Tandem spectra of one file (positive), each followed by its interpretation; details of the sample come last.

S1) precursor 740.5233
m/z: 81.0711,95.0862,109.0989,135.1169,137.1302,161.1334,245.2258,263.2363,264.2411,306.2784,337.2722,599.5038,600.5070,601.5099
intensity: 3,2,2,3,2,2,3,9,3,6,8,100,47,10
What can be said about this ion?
PE 36:4, C41H74NO8P, [M+H]+; phosphatidylethanolamine by its class-specific fragments. Elutes at 7.9 min.
Assigned peaks: 263.2363 = C18H31O+; 306.2784 = C20H36NO+; 337.2722 = C21H37O3+; 599.5038 = C39H67O4+

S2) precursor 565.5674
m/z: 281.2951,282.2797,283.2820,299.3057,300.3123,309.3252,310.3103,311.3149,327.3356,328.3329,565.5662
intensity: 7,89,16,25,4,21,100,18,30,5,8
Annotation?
Ion C36H73N2O2+, likely [M+H]+ of C36H72N2O2; structure open. Elutes at 8.9 min.
Assigned peaks: 281.2951 = C18H37N2+; 282.2797 = C18H36NO+; 299.3057 = C18H39N2O+; 309.3252 = C20H41N2+; 310.3103 = C20H40NO+; 327.3356 = C20H43N2O+; 565.5662 = C36H73N2O2+ precursor
Ranked candidates for C36H72N2O2 [M+H]+: N-[2-(hexadecanoylamino)ethyl]octadecanamide, CCCCCCCCCCCCCCCCCC(=O)NCCNC(=O)CCCCCCCCCCCCCCC 0.59; other 0.41

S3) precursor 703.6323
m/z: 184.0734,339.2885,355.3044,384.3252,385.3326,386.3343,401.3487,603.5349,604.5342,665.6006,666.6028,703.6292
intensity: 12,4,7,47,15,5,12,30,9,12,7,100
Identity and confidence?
Ion C42H84N2NaO4+, likely [M+Na]+ of C42H84N2O4; structure open. This ion alone may not settle the call. Elutes at 9.7 min.
Assigned peaks: 339.2885 = C21H39O3+; 401.3487 = C24H46N2NaO+; 703.6292 = C42H84N2NaO4+ precursor

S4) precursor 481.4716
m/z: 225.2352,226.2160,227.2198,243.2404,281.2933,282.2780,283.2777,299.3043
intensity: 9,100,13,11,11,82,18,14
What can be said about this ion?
Ion C30H61N2O2+, likely [M+H]+ of C30H60N2O2; structure open. Elutes at 10.5 min.
Assigned peaks: 226.2160 = C14H28NO+; 243.2404 = C14H31N2O+; 281.2933 = C18H37N2+; 282.2780 = C18H36NO+; 299.3043 = C18H39N2O+
Ranked candidates for C30H60N2O2 [M+H]+: CCCCCCCCCCCCCCCC(=O)NCCNC(=O)CCCCCCCCCCC (in silico) 0.18; other 0.82

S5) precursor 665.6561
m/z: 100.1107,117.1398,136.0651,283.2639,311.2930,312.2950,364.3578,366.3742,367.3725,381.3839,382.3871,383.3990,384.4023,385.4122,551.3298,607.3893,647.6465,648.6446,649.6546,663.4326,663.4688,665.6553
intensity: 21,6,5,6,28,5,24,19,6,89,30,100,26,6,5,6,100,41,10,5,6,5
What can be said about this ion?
Ion C42H85N2O3+, likely [M+H]+ of C42H84N2O3; structure open. Class: Fatty Acyls. Elutes at 11.3 min.
Assigned peaks: 100.1107 = C6H14N+; 283.2639 = C18H35O2+; 311.2930 = C20H39O2+; 364.3578 = C24H46NO+; 366.3742 = C24H48NO+; 381.3839 = C24H49N2O+; 383.3990 = C24H51N2O+; 385.4122 = C24H53N2O+; 647.6465 = C42H83N2O2+ (loss of H2O); 665.6553 = C42H85N2O3+ precursor
Ranked candidates for C42H84N2O3 [M+H]+: CCCCCCCCCCCCCCCCCC(=O)NCCCCCCNC(=O)CCCCCCCCCCC(O)CCCCCC (in silico) 0.19; other 0.81

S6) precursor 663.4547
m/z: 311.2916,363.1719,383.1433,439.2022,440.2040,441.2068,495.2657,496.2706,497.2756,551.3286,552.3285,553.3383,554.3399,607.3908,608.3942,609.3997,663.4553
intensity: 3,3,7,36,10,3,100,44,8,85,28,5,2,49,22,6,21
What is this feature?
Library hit: Tris(2,4-di-tert-butylphenyl)phosphate; C42H63O4P; [M+H]+; CC(C)(C)c1ccc(OP(=O)(Oc2ccc(C(C)(C)C)cc2C(C)(C)C)Oc2ccc(C(C)(C)C)cc2C(C)(C)C)c(C(C)(C)C)c1. Elutes at 11.8 min.
Assigned peaks: 439.2022 = C26H32O4P+; 495.2657 = C30H40O4P+; 551.3286 = C34H48O4P+; 553.3383 = C34H50O4P+; 607.3908 = C38H56O4P+ (loss of C4H8); 663.4553 = C42H64O4P+ precursor

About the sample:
MS platform: maXis
Run type: blank
Method: C18 reverse phase UHPLC, maXis Impact HD, ESI positive, LC-MS/MS
Project: GFOP - Food - Italy - Italy plate1
Repository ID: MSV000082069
